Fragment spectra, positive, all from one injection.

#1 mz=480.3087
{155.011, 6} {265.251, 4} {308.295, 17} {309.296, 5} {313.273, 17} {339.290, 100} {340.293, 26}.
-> Level 3: LPE 18:1 | C23H46NO7P | [M+H]+. Double-bond position and branching are not determined. Eluted at 396 s.
Peaks: m/z 155.011 C3H8O5P+ | m/z 265.251 C18H33O+ | m/z 313.273 C19H37O3+ (C4H10NO4P lost) | m/z 339.290 C21H39O3+ (C2H8NO4P lost)

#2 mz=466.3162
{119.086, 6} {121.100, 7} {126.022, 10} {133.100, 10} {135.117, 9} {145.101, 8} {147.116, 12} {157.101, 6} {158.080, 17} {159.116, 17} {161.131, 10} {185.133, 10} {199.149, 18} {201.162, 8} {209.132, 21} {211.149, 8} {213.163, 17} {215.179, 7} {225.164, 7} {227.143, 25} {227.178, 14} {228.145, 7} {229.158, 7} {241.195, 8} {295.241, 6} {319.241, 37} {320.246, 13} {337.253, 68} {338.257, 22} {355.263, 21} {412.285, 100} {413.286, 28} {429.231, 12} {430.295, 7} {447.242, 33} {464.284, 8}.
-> C26H43NO6, [M+H]+: glycocholic acid or an isomer (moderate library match). CC(CCC(=O)NCC(=O)O)C1CCC2C3C(O)CC4CC(O)CCC4(C)C3CC(O)C12C The isomer glycohyocholic acid (CC(CCC(=O)NCC(=O)O)C1CCC2C3C(O)C(O)C4CC(O)CCC4(C)C3CCC12C) fits about as well. Class: Steroids and steroid derivatives. Eluted at 286 s.
Peaks: m/z 119.086 C9H11+ | m/z 121.100 C9H13+ | m/z 133.100 C10H13+ | m/z 135.117 C10H15+ | m/z 145.101 C11H13+ | m/z 147.116 C11H15+ | m/z 157.101 C12H13+ | m/z 158.080 C7H12NO3+ | m/z 159.116 C12H15+ | m/z 185.133 C14H17+ | m/z 209.132 C16H17+ | m/z 213.163 C16H21+ | m/z 225.164 C17H21+ | m/z 227.143 C16H19O+ | m/z 227.178 C17H23+ | m/z 229.158 C16H21O+ | m/z 241.195 C18H25+ | m/z 319.241 C24H31+ (C2H13NO6 lost) | m/z 337.253 C24H33O+ (C2H11NO5 lost) | m/z 412.285 C26H38NO3+ (3 H2O lost)

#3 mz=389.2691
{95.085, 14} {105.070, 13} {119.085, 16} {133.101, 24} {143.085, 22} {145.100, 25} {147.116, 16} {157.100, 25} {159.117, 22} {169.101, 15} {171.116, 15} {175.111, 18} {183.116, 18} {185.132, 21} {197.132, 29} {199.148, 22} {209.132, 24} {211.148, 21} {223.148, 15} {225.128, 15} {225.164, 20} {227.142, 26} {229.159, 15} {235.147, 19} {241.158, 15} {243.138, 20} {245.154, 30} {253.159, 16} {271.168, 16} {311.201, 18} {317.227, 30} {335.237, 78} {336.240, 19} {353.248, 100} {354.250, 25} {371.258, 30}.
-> Ion formula C24H37O4+; adduct and structure open. Class: Steroids and steroid derivatives. Eluted at 294 s.
Peaks: m/z 95.085 C7H11+ | m/z 105.070 C8H9+ | m/z 119.085 C9H11+ | m/z 133.101 C10H13+ | m/z 143.085 C11H11+ | m/z 145.100 C11H13+ | m/z 147.116 C11H15+ | m/z 157.100 C12H13+ | m/z 159.117 C12H15+ | m/z 169.101 C13H13+ | m/z 171.116 C13H15+ | m/z 175.111 C12H15O+ | m/z 183.116 C14H15+ | m/z 185.132 C14H17+ | m/z 197.132 C15H17+ (C9H20O4 lost) | m/z 199.148 C15H19+ (C9H18O4 lost) | m/z 209.132 C16H17+ (C8H20O4 lost) | m/z 211.148 C16H19+ (C8H18O4 lost) | m/z 225.164 C17H21+ (C7H16O4 lost) | m/z 227.142 C16H19O+ (C8H18O3 lost) | m/z 229.159 C16H21O+ (C8H16O3 lost) | m/z 241.158 C17H21O+ (C7H16O3 lost) | m/z 243.138 C16H19O2+ (C8H18O2 lost) | m/z 245.154 C16H21O2+ (C8H16O2 lost) | m/z 271.168 C18H23O2+ (C6H14O2 lost) | m/z 317.227 C24H29+ (H8O4 lost) | m/z 335.237 C24H31O+ (3 H2O lost) | m/z 353.248 C24H33O2+ (2 H2O lost) | m/z 371.258 C24H35O3+ (H2O lost)

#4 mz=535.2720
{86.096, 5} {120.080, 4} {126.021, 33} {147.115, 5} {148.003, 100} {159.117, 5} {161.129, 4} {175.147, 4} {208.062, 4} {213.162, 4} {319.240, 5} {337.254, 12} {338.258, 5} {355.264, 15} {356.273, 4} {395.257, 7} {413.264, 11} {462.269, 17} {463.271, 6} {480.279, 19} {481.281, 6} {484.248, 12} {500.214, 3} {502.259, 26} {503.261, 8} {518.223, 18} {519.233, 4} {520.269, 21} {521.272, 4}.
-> Not annotated. Eluted at 242 s.

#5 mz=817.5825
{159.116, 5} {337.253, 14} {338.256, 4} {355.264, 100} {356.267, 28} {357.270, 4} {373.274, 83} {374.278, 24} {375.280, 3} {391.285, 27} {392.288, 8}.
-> Ion formula C48H81O10+; adduct and structure open. Class: Steroids and steroid derivatives. Eluted at 296 s.
Ranked candidates for C24H40O5 [2M+H]+: cholic acid, CC(CCC(=O)O)C1CCC2C3C(O)CC4CC(O)CCC4(C)C3CC(O)C12C, p=30% | something else, p=70%
Peaks: m/z 159.116 C12H15+ | m/z 337.253 C24H33O+ | m/z 355.264 C24H35O2+ | m/z 373.274 C24H37O3+ | m/z 391.285 C24H39O4+

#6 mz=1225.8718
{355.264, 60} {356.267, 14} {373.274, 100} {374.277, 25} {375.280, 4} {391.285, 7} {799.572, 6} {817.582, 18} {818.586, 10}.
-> Not annotated. Eluted at 315 s.

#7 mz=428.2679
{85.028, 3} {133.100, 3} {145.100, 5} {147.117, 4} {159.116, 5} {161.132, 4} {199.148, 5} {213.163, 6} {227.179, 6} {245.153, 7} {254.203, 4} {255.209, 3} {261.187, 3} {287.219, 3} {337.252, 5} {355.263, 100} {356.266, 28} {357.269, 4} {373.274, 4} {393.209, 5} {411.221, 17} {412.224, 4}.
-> Not annotated. Eluted at 313 s.

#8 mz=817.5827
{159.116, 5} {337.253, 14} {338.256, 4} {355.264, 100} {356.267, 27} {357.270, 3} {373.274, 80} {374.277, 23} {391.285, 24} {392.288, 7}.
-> Ion formula C48H81O10+; adduct and structure open. Class: Steroids and steroid derivatives. Eluted at 298 s.
Ranked candidates for C24H40O5 [2M+H]+: cholic acid, CC(CCC(=O)O)C1CCC2C3C(O)CC4CC(O)CCC4(C)C3CC(O)C12C, p=30% | something else, p=70%
Peaks: m/z 159.116 C12H15+ | m/z 355.264 C24H35O2+ | m/z 373.274 C24H37O3+ | m/z 391.285 C24H39O4+

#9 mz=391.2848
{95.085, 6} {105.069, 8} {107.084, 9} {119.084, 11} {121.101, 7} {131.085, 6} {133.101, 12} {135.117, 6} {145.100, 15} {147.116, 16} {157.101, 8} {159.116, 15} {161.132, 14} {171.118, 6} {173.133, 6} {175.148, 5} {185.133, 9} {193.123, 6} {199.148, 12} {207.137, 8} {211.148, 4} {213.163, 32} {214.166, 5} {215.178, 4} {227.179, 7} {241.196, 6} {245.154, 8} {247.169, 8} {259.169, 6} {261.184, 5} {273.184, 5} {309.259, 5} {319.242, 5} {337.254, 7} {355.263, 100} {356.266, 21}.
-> cholic acid, C24H40O5, [M+H-H2O]+, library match (level 2). SMILES CC(CCC(=O)O)C1CCC2C3C(O)CC4CC(O)CCC4(C)C3CC(O)C12C. Compound class: Lipids and lipid-like molecules / Steroids and steroid derivatives. Eluted at 315 s.
Peaks: m/z 95.085 C7H11+ | m/z 105.069 C8H9+ | m/z 107.084 C8H11+ | m/z 119.084 C9H11+ | m/z 121.101 C9H13+ | m/z 131.085 C10H11+ | m/z 133.101 C10H13+ | m/z 135.117 C10H15+ | m/z 145.100 C11H13+ | m/z 147.116 C11H15+ | m/z 157.101 C12H13+ | m/z 159.116 C12H15+ | m/z 161.132 C12H17+ | m/z 173.133 C13H17+ | m/z 175.148 C13H19+ | m/z 185.133 C14H17+ | m/z 199.148 C15H19+ (C9H20O4 lost) | m/z 207.137 C13H19O2+ (C11H20O2 lost) | m/z 211.148 C16H19+ (C8H20O4 lost) | m/z 213.163 C16H21+ (C8H18O4 lost) | m/z 215.178 C16H23+ (C8H16O4 lost) | m/z 227.179 C17H23+ (C7H16O4 lost) | m/z 245.154 C16H21O2+ (C8H18O2 lost) | m/z 247.169 C16H23O2+ (C8H16O2 lost) | m/z 259.169 C17H23O2+ (C7H16O2 lost) | m/z 261.184 C17H25O2+ (C7H14O2 lost) | m/z 273.184 C18H25O2+ (C6H14O2 lost) | m/z 319.242 C24H31+ (H8O4 lost) | m/z 355.263 C24H35O2+ (2 H2O lost)

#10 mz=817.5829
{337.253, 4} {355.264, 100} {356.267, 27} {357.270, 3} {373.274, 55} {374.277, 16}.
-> Ion formula C48H81O10+; adduct and structure open. Class: Steroids and steroid derivatives. Eluted at 314 s.
Peaks: m/z 337.253 C24H33O+ | m/z 355.264 C24H35O2+ | m/z 373.274 C24H37O3+

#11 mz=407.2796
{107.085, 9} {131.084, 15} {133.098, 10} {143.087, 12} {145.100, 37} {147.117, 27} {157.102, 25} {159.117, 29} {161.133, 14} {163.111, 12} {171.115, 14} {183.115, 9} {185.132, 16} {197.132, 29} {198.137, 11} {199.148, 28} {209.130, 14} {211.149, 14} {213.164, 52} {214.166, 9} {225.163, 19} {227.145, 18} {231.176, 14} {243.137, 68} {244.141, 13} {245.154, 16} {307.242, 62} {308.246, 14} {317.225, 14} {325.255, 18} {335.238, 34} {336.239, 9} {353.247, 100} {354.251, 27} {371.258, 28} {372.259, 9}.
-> C24H38O5, seen as [M+H]+. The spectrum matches 3-alpha-7-beta-12-keto, C1(C(C)CCC(=O)O)CCC2C3C(O)CC4CC(O)CCC4(C)C3CC(=O)C12C (MSI level 2). (Lipids and lipid-like molecules / Steroids and steroid derivatives). Eluted at 296 s.
Peaks: m/z 107.085 C8H11+ | m/z 131.084 C10H11+ | m/z 145.100 C11H13+ | m/z 147.117 C11H15+ | m/z 159.117 C12H15+ | m/z 161.133 C12H17+ | m/z 163.111 C11H15O+ | m/z 185.132 C14H17+ | m/z 197.132 C15H17+ | m/z 199.148 C15H19+ | m/z 213.164 C16H21+ (C8H18O5 lost) | m/z 307.242 C23H31+ (CH8O5 lost) | m/z 317.225 C24H29+ (H10O5 lost) | m/z 353.247 C24H33O2+ (3 H2O lost) | m/z 371.258 C24H35O3+ (2 H2O lost)

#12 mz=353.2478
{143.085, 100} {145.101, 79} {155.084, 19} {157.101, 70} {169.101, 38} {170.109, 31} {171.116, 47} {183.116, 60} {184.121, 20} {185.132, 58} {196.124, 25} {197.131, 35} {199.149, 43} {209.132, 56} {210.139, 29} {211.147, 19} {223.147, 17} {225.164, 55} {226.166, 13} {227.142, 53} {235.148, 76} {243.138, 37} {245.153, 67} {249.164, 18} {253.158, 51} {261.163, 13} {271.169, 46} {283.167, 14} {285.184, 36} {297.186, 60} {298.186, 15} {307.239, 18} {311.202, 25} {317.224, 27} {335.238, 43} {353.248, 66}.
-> Ion formula C24H33O2+; adduct and structure open. Class: Steroids and steroid derivatives. May be an in-source fragment. Eluted at 295 s.
Peaks: m/z 143.085 C11H11+ | m/z 145.101 C11H13+ | m/z 157.101 C12H13+ (C12H20O2 lost) | m/z 169.101 C13H13+ (C11H20O2 lost) | m/z 170.109 C13H14+• | m/z 171.116 C13H15+ (C11H18O2 lost) | m/z 183.116 C14H15+ (C10H18O2 lost) | m/z 185.132 C14H17+ (C10H16O2 lost) | m/z 196.124 C15H16+• | m/z 197.131 C15H17+ (C9H16O2 lost) | m/z 209.132 C16H17+ (C8H16O2 lost) | m/z 211.147 C16H19+ (C8H14O2 lost) | m/z 223.147 C17H19+ (C7H14O2 lost) | m/z 225.164 C17H21+ (C7H12O2 lost) | m/z 227.142 C16H19O+ (C8H14O lost) | m/z 235.148 C18H19+ (C6H14O2 lost) | m/z 243.138 C16H19O2+ (C8H14 lost) | m/z 245.153 C16H21O2+ (C8H12 lost) | m/z 253.158 C18H21O+ (C6H12O lost) | m/z 271.169 C18H23O2+ (C6H10 lost) | m/z 285.184 C19H25O2+ (C5H8 lost) | m/z 317.224 C24H29+ (2 H2O lost) | m/z 353.248 C24H33O2+ precursor

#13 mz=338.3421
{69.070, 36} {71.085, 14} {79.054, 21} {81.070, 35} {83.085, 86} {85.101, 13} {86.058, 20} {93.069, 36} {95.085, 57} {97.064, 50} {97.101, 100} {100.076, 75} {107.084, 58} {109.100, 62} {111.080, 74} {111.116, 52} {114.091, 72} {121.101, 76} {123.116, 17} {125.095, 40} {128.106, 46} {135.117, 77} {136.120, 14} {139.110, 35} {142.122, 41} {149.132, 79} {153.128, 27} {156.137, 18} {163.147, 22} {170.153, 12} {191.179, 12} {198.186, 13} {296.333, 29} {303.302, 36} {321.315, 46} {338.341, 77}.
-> Ion formula C22H44NO+; adduct and structure open. Class: Fatty Acyls. Eluted at 555 s.
Peaks: m/z 69.070 C5H9+ | m/z 71.085 C5H11+ | m/z 79.054 C6H7+ | m/z 81.070 C6H9+ | m/z 83.085 C6H11+ | m/z 85.101 C6H13+ | m/z 93.069 C7H9+ | m/z 95.085 C7H11+ | m/z 97.064 C6H9O+ | m/z 97.101 C7H13+ | m/z 100.076 C5H10NO+ | m/z 109.100 C8H13+ | m/z 111.080 C7H11O+ | m/z 111.116 C8H15+ | m/z 114.091 C6H12NO+ | m/z 121.101 C9H13+ | m/z 123.116 C9H15+ | m/z 125.095 C8H13O+ | m/z 128.106 C7H14NO+ | m/z 135.117 C10H15+ | m/z 142.122 C8H16NO+ (C14H28 lost) | m/z 149.132 C11H17+ (C11H27NO lost) | m/z 153.128 C10H17O+ (C12H27N lost) | m/z 163.147 C12H19+ (C10H25NO lost) | m/z 170.153 C10H20NO+ (C12H24 lost) | m/z 303.302 C22H39+ (H2O + NH3 lost) | m/z 321.315 C22H41O+ (NH3 lost) | m/z 338.341 C22H44NO+ precursor

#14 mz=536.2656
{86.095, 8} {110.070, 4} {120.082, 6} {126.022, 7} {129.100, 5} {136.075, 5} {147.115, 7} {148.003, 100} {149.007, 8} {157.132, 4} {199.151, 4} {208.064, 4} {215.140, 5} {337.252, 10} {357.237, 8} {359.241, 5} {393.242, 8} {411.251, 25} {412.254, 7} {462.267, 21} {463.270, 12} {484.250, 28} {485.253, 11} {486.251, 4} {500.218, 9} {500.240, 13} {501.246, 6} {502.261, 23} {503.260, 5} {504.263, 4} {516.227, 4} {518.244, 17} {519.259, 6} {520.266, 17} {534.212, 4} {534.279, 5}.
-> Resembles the [M+Na]+ spectrum of Taurocholic acid (CC(CCC(=O)NCCS(=O)(=O)O)C1CCC2C3C(O)CC4CC(O)CCC4(C)C3CC(O)C12C, m/z 538.2809); the precursor differs by -H2. So [M+Na]+ of C26H43NO7S. The formula is firmer than the structure. Eluted at 248 s.
Peaks: m/z 126.022 C2H8NO3S+ | m/z 199.151 C12H23S+ | m/z 393.242 C21H38NaO3S+ (C5H5NO4 lost) | m/z 462.267 C26H40NO4S+ (H3NaO3 lost) | m/z 486.251 C24H40NO7S+ (C2H3Na lost)

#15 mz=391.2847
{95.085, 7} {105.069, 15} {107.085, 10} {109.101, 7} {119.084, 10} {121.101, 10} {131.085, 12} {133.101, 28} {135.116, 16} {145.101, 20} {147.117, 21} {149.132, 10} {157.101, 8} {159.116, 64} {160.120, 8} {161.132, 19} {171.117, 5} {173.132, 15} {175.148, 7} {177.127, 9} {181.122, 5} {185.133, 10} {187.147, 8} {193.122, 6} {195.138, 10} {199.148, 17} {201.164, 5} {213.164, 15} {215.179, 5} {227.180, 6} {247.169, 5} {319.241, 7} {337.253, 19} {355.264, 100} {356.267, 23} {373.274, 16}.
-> Ion formula C24H39O4+; adduct and structure open. Class: Steroids and steroid derivatives. Eluted at 298 s.
Peaks: m/z 95.085 C7H11+ | m/z 105.069 C8H9+ | m/z 107.085 C8H11+ | m/z 109.101 C8H13+ | m/z 119.084 C9H11+ | m/z 121.101 C9H13+ | m/z 131.085 C10H11+ | m/z 133.101 C10H13+ | m/z 135.116 C10H15+ | m/z 145.101 C11H13+ | m/z 147.117 C11H15+ | m/z 149.132 C11H17+ | m/z 157.101 C12H13+ | m/z 159.116 C12H15+ | m/z 161.132 C12H17+ | m/z 171.117 C13H15+ | m/z 173.132 C13H17+ | m/z 175.148 C13H19+ | m/z 177.127 C12H17O+ | m/z 181.122 C11H17O2+ | m/z 185.133 C14H17+ | m/z 187.147 C14H19+ | m/z 193.122 C12H17O2+ (C12H22O2 lost) | m/z 195.138 C12H19O2+ (C12H20O2 lost) | m/z 199.148 C15H19+ (C9H20O4 lost) | m/z 201.164 C15H21+ (C9H18O4 lost) | m/z 213.164 C16H21+ (C8H18O4 lost) | m/z 215.179 C16H23+ (C8H16O4 lost) | m/z 227.180 C17H23+ (C7H16O4 lost) | m/z 247.169 C16H23O2+ (C8H16O2 lost) | m/z 319.241 C24H31+ (H8O4 lost) | m/z 337.253 C24H33O+ (3 H2O lost) | m/z 355.264 C24H35O2+ (2 H2O lost) | m/z 373.274 C24H37O3+ (H2O lost)

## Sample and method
Organism: Mus musculus
MS platform: impact
Study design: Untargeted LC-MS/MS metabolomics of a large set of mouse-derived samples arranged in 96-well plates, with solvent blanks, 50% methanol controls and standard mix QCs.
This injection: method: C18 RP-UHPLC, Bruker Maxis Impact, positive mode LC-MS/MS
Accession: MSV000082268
